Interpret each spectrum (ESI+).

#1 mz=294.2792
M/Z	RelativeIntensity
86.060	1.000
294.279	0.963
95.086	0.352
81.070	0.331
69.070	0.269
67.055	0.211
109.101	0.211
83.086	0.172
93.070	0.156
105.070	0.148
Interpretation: Ion formula C19H36NO+; adduct and structure open. Estimated probability 0.99. RT = 6.1 min.
Fragment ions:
67.055: C5H7+
69.070: C5H9+
81.070: C6H9+
83.086: C6H11+
86.060: C4H8NO+
93.070: C7H9+
95.086: C7H11+ (C12H25NO lost)
105.070: C8H9+ (C11H27NO lost)
109.101: C8H13+ (C11H23NO lost)
294.279: C19H36NO+ (precursor)

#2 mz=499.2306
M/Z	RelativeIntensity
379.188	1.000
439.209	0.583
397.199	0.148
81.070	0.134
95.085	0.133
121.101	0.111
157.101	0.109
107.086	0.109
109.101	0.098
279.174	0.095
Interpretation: Likely formula C26H36O8 ([M+Na]+, ion C26H36NaO8+). Class: Prenol lipids. Estimated probability 0.98. RT = 6.1 min.
Fragment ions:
81.070: C6H9+
95.085: C7H11+
107.086: C8H11+
109.101: C8H13+
157.101: C12H13+
279.174: C20H23O+
379.188: C22H28NaO4+ (C4H8O4 lost)
397.199: C22H30NaO5+ (C4H6O3 lost)
439.209: C24H32NaO6+ (C2H4O2 lost)

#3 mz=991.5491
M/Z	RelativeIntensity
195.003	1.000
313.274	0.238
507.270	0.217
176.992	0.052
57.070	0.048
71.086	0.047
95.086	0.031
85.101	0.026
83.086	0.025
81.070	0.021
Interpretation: Ion formula C44H90NaO18P2+; adduct and structure open. Class: Glycerophospholipids. Estimated probability 0.91. RT = 6.1 min.
Fragment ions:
57.070: C4H9+
71.086: C5H11+
176.992: C3H7NaO5P+
195.003: C3H9NaO6P+
313.274: C19H37O3+

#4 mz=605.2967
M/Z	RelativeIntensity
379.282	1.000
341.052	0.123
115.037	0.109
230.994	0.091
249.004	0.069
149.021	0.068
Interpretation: Likely formula C27H50O11S ([M+Na]+, ion C27H50NaO11S+). Estimated probability 0.96. RT = 6.2 min.
Fragment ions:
115.037: C3H8NaO3+
149.021: C6H6NaO3+
230.994: C6H8NaO6S+
341.052: C9H18NaO10S+
379.282: C21H40NaO4+

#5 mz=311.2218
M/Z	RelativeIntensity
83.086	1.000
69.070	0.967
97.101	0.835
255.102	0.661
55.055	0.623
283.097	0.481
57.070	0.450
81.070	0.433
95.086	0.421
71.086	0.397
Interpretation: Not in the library, but it fragments like FA 18:2;O offset by +13.9793 = +O -H2. Formula C18H30O4, [M+H]+. The link is tentative. RT = 6.2 min.
Fragment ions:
55.055: C4H7+
57.070: C4H9+
69.070: C5H9+
71.086: C5H11+
81.070: C6H9+
83.086: C6H11+
95.086: C7H11+
97.101: C7H13+

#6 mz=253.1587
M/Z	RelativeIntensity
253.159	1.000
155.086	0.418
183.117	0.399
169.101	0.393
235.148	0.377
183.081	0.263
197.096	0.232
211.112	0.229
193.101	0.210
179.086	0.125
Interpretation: Ion formula C18H21O+; adduct and structure open. Estimated probability 0.99. RT = 6.2 min.
Fragment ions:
155.086: C12H11+ (C6H10O lost)
169.101: C13H13+ (C5H8O lost)
179.086: C14H11+ (C4H10O lost)
183.081: C13H11O+ (C5H10 lost)
183.117: C14H15+ (C4H6O lost)
193.101: C15H13+ (C3H8O lost)
197.096: C14H13O+ (C4H8 lost)
211.112: C15H15O+ (C3H6 lost)
235.148: C18H19+ (H2O lost)
253.159: C18H21O+ (precursor)

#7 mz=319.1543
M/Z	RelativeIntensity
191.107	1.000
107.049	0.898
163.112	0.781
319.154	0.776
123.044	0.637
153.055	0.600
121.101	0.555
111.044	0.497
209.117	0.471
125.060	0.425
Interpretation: Likely formula C18H22O5 ([M+H]+, ion C18H23O5+). Estimated probability 0.95. RT = 6.3 min.
Fragment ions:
107.049: C7H7O+
111.044: C6H7O2+
123.044: C7H7O2+ (C11H16O3 lost)
125.060: C7H9O2+ (C11H14O3 lost)
153.055: C8H9O3+ (C10H14O2 lost)
163.112: C11H15O+ (C7H8O4 lost)
191.107: C12H15O2+ (C6H8O3 lost)
209.117: C12H17O3+ (C6H6O2 lost)
319.154: C18H23O5+ (precursor)

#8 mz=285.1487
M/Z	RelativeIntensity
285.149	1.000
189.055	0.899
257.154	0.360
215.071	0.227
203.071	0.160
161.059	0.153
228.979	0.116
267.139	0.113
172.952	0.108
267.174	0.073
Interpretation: Ion formula C18H21O3+; adduct and structure open. Estimated probability 1.00. RT = 6.3 min.
Fragment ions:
161.059: C10H9O2+ (C8H12O lost)
189.055: C11H9O3+ (C7H12 lost)
203.071: C12H11O3+ (C6H10 lost)
215.071: C13H11O3+ (C5H10 lost)
257.154: C17H21O2+ (CO lost)
267.139: C18H19O2+ (H2O lost)
285.149: C18H21O3+ (precursor)

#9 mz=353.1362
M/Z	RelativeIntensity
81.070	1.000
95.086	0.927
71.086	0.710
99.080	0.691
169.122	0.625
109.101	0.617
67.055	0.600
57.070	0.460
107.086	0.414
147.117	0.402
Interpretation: Ion formula C19H22NaO5+; adduct and structure open. This ion alone may not settle the call. Estimated probability 0.96. RT = 6.3 min.
Fragment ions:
57.070: C4H9+
67.055: C5H7+
71.086: C5H11+
81.070: C6H9+
95.086: C7H11+
99.080: C6H11O+
107.086: C8H11+
109.101: C8H13+
147.117: C11H15+
169.122: C10H17O2+ (C9H5NaO3 lost)

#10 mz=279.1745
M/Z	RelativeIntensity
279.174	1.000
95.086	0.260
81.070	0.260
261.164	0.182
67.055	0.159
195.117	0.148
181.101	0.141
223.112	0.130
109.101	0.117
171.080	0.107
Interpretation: Ion formula C20H23O+; adduct and structure open. Estimated probability 0.99. RT = 6.4 min.
Fragment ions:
67.055: C5H7+
81.070: C6H9+ (C14H14O lost)
95.086: C7H11+ (C13H12O lost)
109.101: C8H13+ (C12H10O lost)
171.080: C12H11O+ (C8H12 lost)
181.101: C14H13+ (C6H10O lost)
195.117: C15H15+ (C5H8O lost)
223.112: C16H15O+ (C4H8 lost)
261.164: C20H21+ (H2O lost)
279.174: C20H23O+ (precursor)

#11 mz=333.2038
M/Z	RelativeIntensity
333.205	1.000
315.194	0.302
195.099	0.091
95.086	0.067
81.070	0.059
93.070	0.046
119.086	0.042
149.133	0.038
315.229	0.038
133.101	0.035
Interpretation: Likely formula C18H30O4 ([M+Na]+, ion C18H30NaO4+). Estimated probability 0.94. RT = 6.4 min.
Fragment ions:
81.070: C6H9+
93.070: C7H9+
95.086: C7H11+
119.086: C9H11+
149.133: C11H17+ (C7H13NaO4 lost)
195.099: C9H16NaO3+ (C9H14O lost)
315.194: C18H28NaO3+ (H2O lost)
333.205: C18H30NaO4+ (precursor)

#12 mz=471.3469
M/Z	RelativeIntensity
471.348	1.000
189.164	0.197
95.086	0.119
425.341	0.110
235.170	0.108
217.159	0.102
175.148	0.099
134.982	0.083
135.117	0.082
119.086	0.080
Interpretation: Level 3: C30H46O4 | [M+H]+ | enoxolone or isomer | CC1(C(=O)O)CCC2(C)CCC3(C)C(=CC(=O)C4C5(C)CCC(O)C(C)(C)C5CCC43C)C2C1 The spectrum does not separate it from CC1(C(=O)O)CCC2(C)CCC3(C)C(=C2C1)CC(=O)C1C2(C)CCC(O)C(C)(C)C2CCC13C. Belongs to Lipids and lipid-like molecules > Prenol lipids. RT = 6.5 min.
Fragment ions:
95.086: C7H11+
119.086: C9H11+
135.117: C10H15+
175.148: C13H19+
189.164: C14H21+
217.159: C15H21O+
235.170: C15H23O2+
425.341: C29H45O2+ (CH2O2 lost)
471.348: C30H47O4+ (precursor)

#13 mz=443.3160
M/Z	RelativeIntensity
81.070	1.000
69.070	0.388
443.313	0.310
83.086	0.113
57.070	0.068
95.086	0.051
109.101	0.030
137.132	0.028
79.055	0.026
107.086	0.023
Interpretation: Likely formula C28H42O4 ([M+H]+, ion C28H43O4+). Estimated probability 0.85. RT = 6.5 min.
Fragment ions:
57.070: C4H9+
69.070: C5H9+
81.070: C6H9+
83.086: C6H11+
95.086: C7H11+
443.313: C28H43O4+ (precursor)

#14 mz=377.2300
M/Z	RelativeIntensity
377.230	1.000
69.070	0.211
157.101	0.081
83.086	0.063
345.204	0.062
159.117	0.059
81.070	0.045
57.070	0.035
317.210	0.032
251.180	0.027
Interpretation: Likely formula C20H34O5 ([M+Na]+, ion C20H34NaO5+). Estimated probability 0.91. RT = 6.6 min.
Fragment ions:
57.070: C4H9+
69.070: C5H9+
81.070: C6H9+
83.086: C6H11+
157.101: C12H13+
159.117: C12H15+
251.180: C19H23+ (CH11NaO5 lost)
317.210: C18H30NaO3+ (C2H4O2 lost)
345.204: C19H30NaO4+ (CH4O lost)
377.230: C20H34NaO5+ (precursor)

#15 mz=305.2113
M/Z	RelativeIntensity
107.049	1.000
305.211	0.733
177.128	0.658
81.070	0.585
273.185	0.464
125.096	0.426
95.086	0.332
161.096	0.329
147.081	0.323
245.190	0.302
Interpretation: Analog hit: FA 18:3;O2 | [M+H-H2O]+ | delta +12.0000 | +C. That gives C19H29O3+. The formula is firmer than the structure. RT = 6.6 min.
Fragment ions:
81.070: C6H9+
95.086: C7H11+
107.049: C7H7O+ (C12H22O2 lost)
125.096: C8H13O+ (C11H16O2 lost)
147.081: C10H11O+ (C9H18O2 lost)
161.096: C11H13O+ (C8H16O2 lost)
177.128: C12H17O+ (C7H12O2 lost)
305.211: C19H29O3+ (precursor)

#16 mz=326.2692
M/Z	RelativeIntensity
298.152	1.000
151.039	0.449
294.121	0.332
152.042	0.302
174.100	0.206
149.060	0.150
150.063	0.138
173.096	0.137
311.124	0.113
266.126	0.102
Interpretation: No annotation. RT = 6.6 min

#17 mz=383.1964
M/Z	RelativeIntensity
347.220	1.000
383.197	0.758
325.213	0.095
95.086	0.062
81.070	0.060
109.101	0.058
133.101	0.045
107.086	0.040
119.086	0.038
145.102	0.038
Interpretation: Likely formula C19H33ClO4 ([M+Na]+, ion C19H33ClNaO4+). Estimated probability 0.94. RT = 6.7 min.
Fragment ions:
81.070: C6H9+
95.086: C7H11+
107.086: C8H11+
109.101: C8H13+
347.220: C19H32NaO4+ (HCl lost)
383.197: C19H33ClNaO4+ (precursor)

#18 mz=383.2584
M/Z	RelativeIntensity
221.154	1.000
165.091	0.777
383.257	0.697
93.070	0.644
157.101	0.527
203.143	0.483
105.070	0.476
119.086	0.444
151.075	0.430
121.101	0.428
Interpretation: Ion formula C25H35O3+; adduct and structure open. Estimated probability 1.00. RT = 6.8 min.
Fragment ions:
93.070: C7H9+
105.070: C8H9+
119.086: C9H11+
151.075: C9H11O2+
157.101: C12H13+
165.091: C10H13O2+
203.143: C14H19O+ (C11H16O2 lost)
221.154: C14H21O2+ (C11H14O lost)
383.257: C25H35O3+ (precursor)

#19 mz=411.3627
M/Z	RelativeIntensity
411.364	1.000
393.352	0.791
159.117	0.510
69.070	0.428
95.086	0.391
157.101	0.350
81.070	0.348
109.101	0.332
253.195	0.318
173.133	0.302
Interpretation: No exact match. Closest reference: 7alpha-Hydroxycholesterol, CC(C)CCCC(C)C1CCC2C3C(O)C=C4CC(O)CCC4(C)C3CCC12C ([M+H-H2O]+ 385.3465), shifted by +26.0157 (+C2H2). That gives C29H47O+. Likely change: C2H2 more (two carbons and a double bond). Treat the relationship as a lead only. RT = 6.8 min.
Fragment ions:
69.070: C5H9+
81.070: C6H9+
95.086: C7H11+
109.101: C8H13+
157.101: C12H13+
159.117: C12H15+
173.133: C13H17+
253.195: C19H25+ (C10H22O lost)
393.352: C29H45+ (H2O lost)
411.364: C29H47O+ (precursor)

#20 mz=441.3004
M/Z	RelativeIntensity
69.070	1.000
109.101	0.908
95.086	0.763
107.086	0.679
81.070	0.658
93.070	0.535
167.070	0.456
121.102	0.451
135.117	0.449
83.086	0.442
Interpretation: Ion formula C28H41O4+; adduct and structure open. Estimated probability 0.94. RT = 6.8 min.
Fragment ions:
69.070: C5H9+
81.070: C6H9+
83.086: C6H11+
93.070: C7H9+
95.086: C7H11+
107.086: C8H11+
109.101: C8H13+
135.117: C10H15+
167.070: C9H11O3+

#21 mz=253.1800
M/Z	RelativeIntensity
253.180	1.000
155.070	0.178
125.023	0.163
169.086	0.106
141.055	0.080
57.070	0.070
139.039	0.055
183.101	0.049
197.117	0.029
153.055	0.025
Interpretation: Likely formula C15H24O3 ([M+H]+, ion C15H25O3+). Class: Pyrans. Estimated probability 0.99. RT = 6.9 min.
Fragment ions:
57.070: C4H9+ (C11H16O3 lost)
125.023: C6H5O3+ (C9H20 lost)
139.039: C7H7O3+ (C8H18 lost)
141.055: C7H9O3+ (C8H16 lost)
153.055: C8H9O3+ (C7H16 lost)
155.070: C8H11O3+ (C7H14 lost)
169.086: C9H13O3+ (C6H12 lost)
183.101: C10H15O3+ (C5H10 lost)
197.117: C11H17O3+ (C4H8 lost)
253.180: C15H25O3+ (precursor)

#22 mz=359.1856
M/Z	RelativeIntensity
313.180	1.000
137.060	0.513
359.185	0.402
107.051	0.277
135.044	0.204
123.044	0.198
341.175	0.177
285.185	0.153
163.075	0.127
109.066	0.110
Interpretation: Ion formula C21H27O5+; adduct and structure open. Estimated probability 1.00. RT = 6.9 min.
Fragment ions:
123.044: C7H7O2+
135.044: C8H7O2+
137.060: C8H9O2+
163.075: C10H11O2+ (C11H16O3 lost)
285.185: C19H25O2+ (C2H2O3 lost)
313.180: C20H25O3+ (CH2O2 lost)
341.175: C21H25O4+ (H2O lost)
359.185: C21H27O5+ (precursor)

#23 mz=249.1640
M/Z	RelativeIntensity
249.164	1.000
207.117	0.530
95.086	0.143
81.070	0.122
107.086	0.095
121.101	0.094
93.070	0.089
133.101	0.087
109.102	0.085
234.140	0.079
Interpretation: Ion formula C19H21+; adduct and structure open. Estimated probability 0.98. RT = 6.9 min.
Fragment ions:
81.070: C6H9+ (C13H12 lost)
93.070: C7H9+ (C12H12 lost)
95.086: C7H11+ (C12H10 lost)
107.086: C8H11+ (C11H10 lost)
109.102: C8H13+ (C11H8 lost)
207.117: C16H15+ (C3H6 lost)
234.140: C18H18+•
249.164: C19H21+ (precursor)

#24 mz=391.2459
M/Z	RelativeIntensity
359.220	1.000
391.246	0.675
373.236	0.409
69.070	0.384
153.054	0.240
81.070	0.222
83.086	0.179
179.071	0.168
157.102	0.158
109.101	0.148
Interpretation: Likely formula C21H36O5 ([M+Na]+, ion C21H36NaO5+). Estimated probability 0.91. RT = 7.0 min.
Fragment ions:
69.070: C5H9+
81.070: C6H9+
83.086: C6H11+
109.101: C8H13+
153.054: C8H9O3+
157.102: C12H13+
179.071: C10H11O3+
359.220: C20H32NaO4+ (CH4O lost)
373.236: C21H34NaO4+ (H2O lost)
391.246: C21H36NaO5+ (precursor)

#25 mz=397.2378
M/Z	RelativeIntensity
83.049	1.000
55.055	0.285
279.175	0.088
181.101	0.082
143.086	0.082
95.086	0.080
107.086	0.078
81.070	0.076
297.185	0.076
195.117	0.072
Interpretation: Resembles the [M+H-H2O]+ spectrum of vibsanin B (CC(C)=CCCC1(C)C=CC(OC(=O)C=C(C)C)C(C)(O)C=CC(=O)C(CO)=CC1, m/z 399.2530); the precursor differs by -H2. Ion formula C25H33O4+. The link is tentative. RT = 7.0 min.
Fragment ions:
55.055: C4H7+
81.070: C6H9+
83.049: C5H7O+
95.086: C7H11+
107.086: C8H11+
143.086: C11H11+
181.101: C14H13+
195.117: C15H15+
279.175: C20H23O+ (C5H10O3 lost)
297.185: C20H25O2+ (C5H8O2 lost)

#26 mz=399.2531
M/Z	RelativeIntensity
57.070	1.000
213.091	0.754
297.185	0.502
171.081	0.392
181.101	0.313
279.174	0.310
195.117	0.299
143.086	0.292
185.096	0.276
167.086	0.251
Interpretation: Ion formula C25H35O4+; adduct and structure open. Estimated probability 0.96. RT = 7.0 min.
Fragment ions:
57.070: C4H9+
143.086: C11H11+
167.086: C13H11+
171.081: C12H11O+
181.101: C14H13+
185.096: C13H13O+
195.117: C15H15+
213.091: C14H13O2+ (C11H22O2 lost)
279.174: C20H23O+ (C5H12O3 lost)
297.185: C20H25O2+ (C5H10O2 lost)

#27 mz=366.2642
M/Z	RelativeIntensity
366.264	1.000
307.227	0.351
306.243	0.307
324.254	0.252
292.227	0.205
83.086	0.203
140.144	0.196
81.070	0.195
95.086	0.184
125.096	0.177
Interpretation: Ion formula C21H36NO4+; adduct and structure open. Estimated probability 0.99. RT = 7.1 min.
Fragment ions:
81.070: C6H9+
83.086: C6H11+
95.086: C7H11+
125.096: C8H13O+
140.144: C9H18N+
292.227: C18H30NO2+ (C3H6O2 lost)
306.243: C19H32NO2+ (C2H4O2 lost)
307.227: C19H31O3+ (C2H5NO lost)
324.254: C19H34NO3+ (C2H2O lost)
366.264: C21H36NO4+ (precursor)

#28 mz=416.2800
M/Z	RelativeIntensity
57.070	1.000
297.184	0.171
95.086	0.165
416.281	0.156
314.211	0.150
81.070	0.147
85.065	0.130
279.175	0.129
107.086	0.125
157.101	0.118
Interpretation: Ion formula C25H38NO4+; adduct and structure open. Estimated probability 0.95. RT = 7.1 min.
Fragment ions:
57.070: C4H9+
81.070: C6H9+
85.065: C5H9O+
95.086: C7H11+
107.086: C8H11+
157.101: C12H13+
297.184: C20H25O2+ (C5H13NO2 lost)
314.211: C20H28NO2+ (C5H10O2 lost)
416.281: C25H38NO4+ (precursor)

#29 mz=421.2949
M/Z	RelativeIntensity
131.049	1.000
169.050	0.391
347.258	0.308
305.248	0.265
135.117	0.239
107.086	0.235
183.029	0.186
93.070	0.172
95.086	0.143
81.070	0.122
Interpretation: Best ion formula, uncertain: C25H41O5+. Estimated probability 0.57. RT = 7.1 min.
Fragment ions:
81.070: C6H9+
93.070: C7H9+
95.086: C7H11+
107.086: C8H11+
131.049: C9H7O+
135.117: C10H15+
169.050: C8H9O4+
183.029: C8H7O5+
305.248: C20H33O2+ (C5H8O3 lost)
347.258: C22H35O3+ (C3H6O2 lost)

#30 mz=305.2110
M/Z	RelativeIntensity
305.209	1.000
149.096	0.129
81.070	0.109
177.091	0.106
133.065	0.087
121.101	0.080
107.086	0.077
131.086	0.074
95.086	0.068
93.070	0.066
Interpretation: Level 3: related to the [M+H]+ ion of 5-(1,2,4a,5-tetramethyl-7-oxo-3,4,8,8a-tetrahydro-2H-naphthalen-1-yl)-3-methylpentanoic acid, CC1=CC(=O)CC2C1(C)CCC(C)C2(C)CCC(C)CC(=O)O, with -CH4 (-16.0313 Da). That gives C19H28O3 ([M+H]+). The formula is firmer than the structure. RT = 7.1 min.
Fragment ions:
81.070: C6H9+
93.070: C7H9+
95.086: C7H11+
107.086: C8H11+ (C11H18O3 lost)
131.086: C10H11+ (C9H18O3 lost)
133.065: C9H9O+ (C10H20O2 lost)
149.096: C10H13O+ (C9H16O2 lost)
305.209: C19H29O3+ (precursor)

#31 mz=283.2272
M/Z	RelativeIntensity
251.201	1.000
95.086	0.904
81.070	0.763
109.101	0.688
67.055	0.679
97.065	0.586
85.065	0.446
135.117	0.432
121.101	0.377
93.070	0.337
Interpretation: Ion formula C17H31O3+; adduct and structure open. Estimated probability 0.99. RT = 7.1 min.
Fragment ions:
67.055: C5H7+
81.070: C6H9+
85.065: C5H9O+ (C12H22O2 lost)
93.070: C7H9+ (C10H22O3 lost)
95.086: C7H11+ (C10H20O3 lost)
97.065: C6H9O+ (C11H22O2 lost)
109.101: C8H13+ (C9H18O3 lost)
135.117: C10H15+ (C7H16O3 lost)
251.201: C16H27O2+ (CH4O lost)

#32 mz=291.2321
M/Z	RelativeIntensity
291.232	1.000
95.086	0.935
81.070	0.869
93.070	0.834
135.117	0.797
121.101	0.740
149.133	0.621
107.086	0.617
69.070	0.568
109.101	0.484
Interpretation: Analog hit: FA 18:4 ethyl ester | [M+H]+ | delta -14.0157 | -CH2. Likely C19H30O2, observed as [M+H]+. Suggests one CH2 fewer (demethylated form or lower homolog). Treat the relationship as a lead only. RT = 7.1 min.
Fragment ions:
69.070: C5H9+
81.070: C6H9+
93.070: C7H9+ (C12H22O2 lost)
95.086: C7H11+ (C12H20O2 lost)
107.086: C8H11+ (C11H20O2 lost)
109.101: C8H13+ (C11H18O2 lost)
135.117: C10H15+ (C9H16O2 lost)
149.133: C11H17+ (C8H14O2 lost)
291.232: C19H31O2+ (precursor)

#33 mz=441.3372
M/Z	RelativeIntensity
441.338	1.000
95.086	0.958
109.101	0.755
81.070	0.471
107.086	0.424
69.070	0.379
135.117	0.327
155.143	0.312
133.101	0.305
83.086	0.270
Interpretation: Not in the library, but it fragments like Ergosterol peroxide (CC(C)C(C)C=CC(C)C1CCC2C1(C)CCC1C23C=CC2(CC(O)CCC12C)OO3) offset by +12.0000 = +C. That gives C29H44O3 ([M+H]+). The link is tentative. RT = 7.1 min.
Fragment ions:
69.070: C5H9+
81.070: C6H9+
83.086: C6H11+
95.086: C7H11+
107.086: C8H11+
109.101: C8H13+
135.117: C10H15+
441.338: C29H45O3+ (precursor)

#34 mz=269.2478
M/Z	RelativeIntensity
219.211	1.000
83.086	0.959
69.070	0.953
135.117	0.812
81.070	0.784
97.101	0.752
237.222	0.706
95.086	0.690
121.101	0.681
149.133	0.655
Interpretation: Ion formula C17H33O2+; adduct and structure open. Class: Fatty Acyls. Estimated probability 1.00. RT = 7.2 min.
Fragment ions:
69.070: C5H9+
81.070: C6H9+ (C11H24O2 lost)
83.086: C6H11+ (C11H22O2 lost)
95.086: C7H11+ (C10H22O2 lost)
97.101: C7H13+ (C10H20O2 lost)
135.117: C10H15+ (C7H18O2 lost)
219.211: C16H27+ (CH6O2 lost)
237.222: C16H29O+ (CH4O lost)
Ranked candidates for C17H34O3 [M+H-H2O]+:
methyl 7-hydroxyhexadecanoate, CCCCCCCCCC(O)CCCCCC(=O)OC: 7%
methyl 10-hydroxyhexadecanoate, CCCCCCC(O)CCCCCCCCC(=O)OC: 7%
methyl 8-hydroxyhexadecanoate, CCCCCCCCC(O)CCCCCCC(=O)OC: 6%
methyl 6-hydroxyhexadecanoate, CCCCCCCCCCC(O)CCCCC(=O)OC: 5%
methyl 9-hydroxyhexadecanoate, CCCCCCCC(O)CCCCCCCC(=O)OC: 3%
something else: 72%

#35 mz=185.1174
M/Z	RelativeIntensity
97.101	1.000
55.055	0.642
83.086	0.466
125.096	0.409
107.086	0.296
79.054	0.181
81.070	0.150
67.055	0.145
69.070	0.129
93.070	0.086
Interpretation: Ion formula C10H17O3+; adduct and structure open. Estimated probability 1.00. RT = 7.2 min.
Fragment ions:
55.055: C4H7+ (C6H10O3 lost)
67.055: C5H7+ (C5H10O3 lost)
69.070: C5H9+ (C5H8O3 lost)
79.054: C6H7+ (C4H10O3 lost)
81.070: C6H9+ (C4H8O3 lost)
83.086: C6H11+ (C4H6O3 lost)
93.070: C7H9+ (C3H8O3 lost)
97.101: C7H13+ (C3H4O3 lost)
107.086: C8H11+ (C2H6O3 lost)
125.096: C8H13O+ (C2H4O2 lost)

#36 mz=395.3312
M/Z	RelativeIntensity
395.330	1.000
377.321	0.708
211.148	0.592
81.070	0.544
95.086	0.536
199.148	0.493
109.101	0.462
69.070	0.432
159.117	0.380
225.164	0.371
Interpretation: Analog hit: Ergosterol | CC(C)C(C)C=CC(C)C1CCC2C3=CC=C4CC(O)CCC4(C)C3CCC21C | [M+H]+ | delta -2.0157 | -H2. So [M+H]+ of C28H42O. Probably two fewer hydrogens (one more ring or double bond); the site is not known. Treat the relationship as a lead only. RT = 7.3 min.
Fragment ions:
69.070: C5H9+
81.070: C6H9+
95.086: C7H11+
109.101: C8H13+
159.117: C12H15+
199.148: C15H19+ (C13H24O lost)
211.148: C16H19+ (C12H24O lost)
225.164: C17H21+ (C11H22O lost)
377.321: C28H41+ (H2O lost)
395.330: C28H43O+ (precursor)

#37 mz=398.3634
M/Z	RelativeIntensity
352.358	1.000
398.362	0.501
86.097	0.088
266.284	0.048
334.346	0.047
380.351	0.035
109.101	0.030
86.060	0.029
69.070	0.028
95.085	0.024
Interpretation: Likely formula C24H47NO3 ([M+H]+, ion C24H48NO3+). Class: Carboxylic acids and derivatives. Estimated probability 0.93. RT = 7.4 min.
Fragment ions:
86.097: C5H12N+
266.284: C18H36N+ (C6H12O3 lost)
334.346: C23H44N+ (CH2O2 + H2O lost)
352.358: C23H46NO+ (CH2O2 lost)
398.362: C24H48NO3+ (precursor)

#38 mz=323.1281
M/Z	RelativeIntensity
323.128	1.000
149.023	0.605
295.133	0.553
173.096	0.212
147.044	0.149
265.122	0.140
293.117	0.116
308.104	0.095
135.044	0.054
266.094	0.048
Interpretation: Ion formula C20H19O4+; adduct and structure open. Estimated probability 1.00. RT = 7.4 min.
Fragment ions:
135.044: C8H7O2+ (C12H12O2 lost)
147.044: C9H7O2+ (C11H12O2 lost)
149.023: C8H5O3+ (C12H14O lost)
173.096: C12H13O+ (C8H6O3 lost)
265.122: C18H17O2+ (C2H2O2 lost)
293.117: C19H17O3+ (CH2O lost)
295.133: C19H19O3+ (CO lost)
308.104: C19H16O4+•
323.128: C20H19O4+ (precursor)

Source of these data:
Source given for the study: environmental samples
Instrument: Q Exactive
Preparation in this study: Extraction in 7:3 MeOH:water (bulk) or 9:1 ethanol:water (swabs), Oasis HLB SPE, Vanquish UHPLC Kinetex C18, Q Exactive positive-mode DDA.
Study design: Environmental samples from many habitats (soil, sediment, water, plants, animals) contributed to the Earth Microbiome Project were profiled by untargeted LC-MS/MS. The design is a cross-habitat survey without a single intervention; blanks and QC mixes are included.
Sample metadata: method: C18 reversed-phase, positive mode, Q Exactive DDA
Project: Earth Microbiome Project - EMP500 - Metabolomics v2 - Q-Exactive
